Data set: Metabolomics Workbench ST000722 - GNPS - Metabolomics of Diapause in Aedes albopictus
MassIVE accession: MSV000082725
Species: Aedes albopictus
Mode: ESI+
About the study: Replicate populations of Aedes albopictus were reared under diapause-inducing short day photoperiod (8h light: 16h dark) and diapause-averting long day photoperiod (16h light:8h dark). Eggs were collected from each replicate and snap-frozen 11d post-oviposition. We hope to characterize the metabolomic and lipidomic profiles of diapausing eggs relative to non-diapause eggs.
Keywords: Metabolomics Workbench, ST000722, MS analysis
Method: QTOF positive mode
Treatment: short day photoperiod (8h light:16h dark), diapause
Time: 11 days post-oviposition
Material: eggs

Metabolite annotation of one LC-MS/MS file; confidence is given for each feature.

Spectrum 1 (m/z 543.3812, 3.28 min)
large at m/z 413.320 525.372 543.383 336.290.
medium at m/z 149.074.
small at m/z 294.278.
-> Ion C29H55N2O5S+, likely [M+H]+ of C29H54N2O5S; structure open. Likely class: Fatty Acyls.
Chance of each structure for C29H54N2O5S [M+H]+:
CCCCCCCCC=CCCCCCCCC(=O)SCCNC(=O)CCNC(=O)C(O)C(C)(C)CO (in silico) 0.17
something else 0.83
Assigned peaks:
149.074 = C5H13N2OS+
294.278 = C19H36NO+
336.290 = C21H38NO2+
413.320 = C23H45N2O2S+
525.372 = C29H53N2O4S+ (loss of H2O)
543.383 = precursor

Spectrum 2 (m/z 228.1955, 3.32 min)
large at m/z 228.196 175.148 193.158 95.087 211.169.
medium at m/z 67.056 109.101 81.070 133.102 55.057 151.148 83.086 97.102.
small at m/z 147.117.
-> Composition C13H26NO2+; not identified further. Likely class: Fatty Acyls.
Assigned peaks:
81.070 = C6H9+
83.086 = C6H11+
109.101 = C8H13+
147.117 = C11H15+ (loss of C2H11NO2)
151.148 = C11H19+ (loss of C2H7NO2)
175.148 = C13H19+ (loss of 2 H2O + NH3)
193.158 = C13H21O+ (loss of H2O + NH3)
211.169 = C13H23O2+ (loss of NH3)
228.196 = precursor

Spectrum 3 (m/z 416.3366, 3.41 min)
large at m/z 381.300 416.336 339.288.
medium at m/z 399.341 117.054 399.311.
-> Composition C23H46NO5+; not identified further. Likely class: Glycerolipids.
Assigned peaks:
117.054 = C5H9O3+
339.288 = C21H39O3+ (loss of C2H7NO2)
381.300 = C23H41O4+ (loss of H2O + NH3)
399.311 = C23H43O5+ (loss of NH3)
416.336 = precursor

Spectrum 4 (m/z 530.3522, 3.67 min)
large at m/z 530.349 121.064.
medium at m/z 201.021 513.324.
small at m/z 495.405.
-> Ion C28H52NO6S+, likely [M+NH4]+ of C28H48O6S; structure open.
Chance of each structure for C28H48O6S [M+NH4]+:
CCCCCCCCCCCCCCCCCCCC(=O)OCCc1ccc(OS(=O)(=O)O)cc1 (in silico) 0.21
something else 0.79
Assigned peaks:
121.064 = C8H9O+
201.021 = C8H9O4S+
513.324 = C28H49O6S+ (loss of NH3)
530.349 = precursor

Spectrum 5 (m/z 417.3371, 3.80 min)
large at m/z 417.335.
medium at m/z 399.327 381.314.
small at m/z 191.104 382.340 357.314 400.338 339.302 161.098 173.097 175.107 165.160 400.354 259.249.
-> Composition C27H45O3+; not identified further.
Chance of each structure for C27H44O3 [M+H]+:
Secalciferol, C=C1CCC(O)CC1=CC=C1CCCC2(C)C1CCC2C(C)CCC(O)C(C)(C)O 0.27
Calcitriol, C=C1C(=CC=C2CCCC3(C)C2CCC3C(C)CCCC(C)(C)O)CC(O)CC1O 0.14
epoxy-7alpha-hydroxycholesterol, CC(CCC1OC1(C)C)C1CCC2C3C(O)C=C4CC(O)CCC4(C)C3CCC12C 0.09
Tacalcitol, C=C1C(=CC=C2CCCC3(C)C2CCC3C(C)CCC(O)C(C)C)CC(O)CC1O 0.08
something else 0.42
Assigned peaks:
173.097 = C12H13O+
339.302 = C25H39+ (loss of C2H6O3)
357.314 = C25H41O+ (loss of C2H4O2)
381.314 = C27H41O+ (loss of 2 H2O)
399.327 = C27H43O2+ (loss of H2O)
417.335 = precursor

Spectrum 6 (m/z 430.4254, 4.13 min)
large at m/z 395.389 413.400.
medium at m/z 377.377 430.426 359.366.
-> Composition C26H56NO3+; not identified further. Likely class: Fatty Acyls.
Assigned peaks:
359.366 = C26H47+ (loss of H9NO3)
377.377 = C26H49O+ (loss of 2 H2O + NH3)
395.389 = C26H51O2+ (loss of H2O + NH3)
413.400 = C26H53O3+ (loss of NH3)
430.426 = precursor

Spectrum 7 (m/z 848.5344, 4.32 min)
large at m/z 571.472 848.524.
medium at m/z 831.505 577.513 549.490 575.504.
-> Ion C43H79NO13P+, likely [M+NH4]+ of C43H75O13P; structure open. Likely class: Glycerophospholipids.
Assigned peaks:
571.472 = C37H63O4+
575.504 = C37H67O4+
831.505 = C43H76O13P+ (loss of NH3)
848.524 = precursor

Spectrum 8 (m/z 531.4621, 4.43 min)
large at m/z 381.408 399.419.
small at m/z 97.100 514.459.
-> Precursor ion composition C31H63O6+; no structure assigned.
Assigned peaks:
97.100 = C7H13+
381.408 = C26H53O+
399.419 = C26H55O2+

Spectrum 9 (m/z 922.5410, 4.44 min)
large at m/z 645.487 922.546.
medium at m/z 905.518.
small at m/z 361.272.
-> PI 40:9, C49H77O13P, [M+NH4]+; phosphatidylinositol by its class-specific fragments.
Assigned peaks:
361.272 = C23H37O3+
905.518 = C49H78O13P+ (loss of NH3)
922.546 = precursor

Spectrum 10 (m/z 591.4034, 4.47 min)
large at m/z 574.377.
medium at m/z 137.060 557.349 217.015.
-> No confident match or formula.

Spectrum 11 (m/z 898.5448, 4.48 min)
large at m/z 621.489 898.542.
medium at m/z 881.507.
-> PI 38:7, C47H77O13P, [M+NH4]+; phosphatidylinositol by its class-specific fragments. Only the total of carbons and double bonds is known.

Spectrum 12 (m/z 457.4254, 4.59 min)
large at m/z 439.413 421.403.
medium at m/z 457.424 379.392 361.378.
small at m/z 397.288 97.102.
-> Composition C28H57O4+; not identified further. Likely class: Fatty Acyls.
Assigned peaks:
97.102 = C7H13+
379.392 = C26H51O+ (loss of C2H6O3)
421.403 = C28H53O2+ (loss of 2 H2O)
439.413 = C28H55O3+ (loss of H2O)
457.424 = precursor

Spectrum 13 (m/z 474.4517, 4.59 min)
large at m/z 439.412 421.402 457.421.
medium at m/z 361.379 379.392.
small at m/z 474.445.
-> Ion C28H60NO4+, likely [M+NH4]+ of C28H56O4; structure open. Likely class: Fatty Acyls.
Assigned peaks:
379.392 = C26H51O+ (loss of C2H9NO3)
421.402 = C28H53O2+ (loss of 2 H2O + NH3)
439.412 = C28H55O3+ (loss of H2O + NH3)
474.445 = precursor

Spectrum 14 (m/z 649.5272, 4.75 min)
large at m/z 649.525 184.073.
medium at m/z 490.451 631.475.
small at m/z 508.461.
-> Ion C35H74N2O6P+, likely [M+H]+ of C35H73N2O6P; structure open.
Assigned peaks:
184.073 = C5H15NO4P+
649.525 = precursor

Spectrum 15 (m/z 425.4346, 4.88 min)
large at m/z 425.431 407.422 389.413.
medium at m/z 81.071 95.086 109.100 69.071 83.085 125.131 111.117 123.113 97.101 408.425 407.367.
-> Composition C28H57O2+; not identified further. Likely class: Fatty Acyls.
Assigned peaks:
69.071 = C5H9+
81.071 = C6H9+
83.085 = C6H11+
95.086 = C7H11+
97.101 = C7H13+
109.100 = C8H13+
111.117 = C8H15+
389.413 = C28H53+ (loss of 2 H2O)
407.422 = C28H55O+ (loss of H2O)
425.431 = precursor

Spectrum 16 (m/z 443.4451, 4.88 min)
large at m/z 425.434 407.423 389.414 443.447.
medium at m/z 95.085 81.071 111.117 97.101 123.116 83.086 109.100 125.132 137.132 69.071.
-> Ion C28H59O3+, likely [M+H]+ of C28H58O3; structure open. Likely class: Fatty Acyls.
Chance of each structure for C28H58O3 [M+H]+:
octacosane-1,3,27-triol, CC(O)CCCCCCCCCCCCCCCCCCCCCCCC(O)CCO 0.08
octacosane-1,10,28-triol, OCCCCCCCCCCCCCCCCCCC(O)CCCCCCCCCO 0.07
something else 0.85
Assigned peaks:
83.086 = C6H11+
95.085 = C7H11+
97.101 = C7H13+
109.100 = C8H13+
111.117 = C8H15+
123.116 = C9H15+
125.132 = C9H17+
137.132 = C10H17+
389.414 = C28H53+ (loss of 3 H2O)
407.423 = C28H55O+ (loss of 2 H2O)
425.434 = C28H57O2+ (loss of H2O)
443.447 = precursor

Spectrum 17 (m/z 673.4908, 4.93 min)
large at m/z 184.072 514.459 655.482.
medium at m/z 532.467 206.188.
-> Composition C36H70N2O7P+; not identified further. Likely class: Organic phosphoric acids and derivatives.
Assigned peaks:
184.072 = C5H15NO4P+
206.188 = C14H24N+
514.459 = C34H60NO2+
655.482 = C36H68N2O6P+ (loss of H2O)

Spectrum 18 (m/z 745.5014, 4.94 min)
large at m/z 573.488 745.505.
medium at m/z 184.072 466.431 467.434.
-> Best ion formula, uncertain: C40H74O10P+.
Assigned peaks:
184.072 = C9H12O4+•
573.488 = C37H65O4+
745.505 = precursor

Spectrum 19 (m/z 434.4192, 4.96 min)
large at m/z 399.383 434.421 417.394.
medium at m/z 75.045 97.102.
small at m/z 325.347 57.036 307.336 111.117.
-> Ion C25H56NO4+, likely [M+NH4]+ of C25H52O4; structure open.
Chance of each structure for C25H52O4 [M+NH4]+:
3-[(2R)-2-hydroxydocosoxy]propane-1,2-diol, CCCCCCCCCCCCCCCCCCCCC(O)COCC(O)CO 0.45
something else 0.55
Assigned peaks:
97.102 = C7H13+
111.117 = C8H15+
307.336 = C22H43+
325.347 = C22H45O+
399.383 = C25H51O3+ (loss of H2O + NH3)
417.394 = C25H53O4+ (loss of NH3)
434.421 = precursor

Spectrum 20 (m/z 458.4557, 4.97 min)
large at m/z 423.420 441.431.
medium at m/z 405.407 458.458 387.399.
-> Composition C28H60NO3+; not identified further.
Assigned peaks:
387.399 = C28H51+ (loss of H9NO3)
405.407 = C28H53O+ (loss of 2 H2O + NH3)
423.420 = C28H55O2+ (loss of H2O + NH3)
441.431 = C28H57O3+ (loss of NH3)
458.458 = precursor
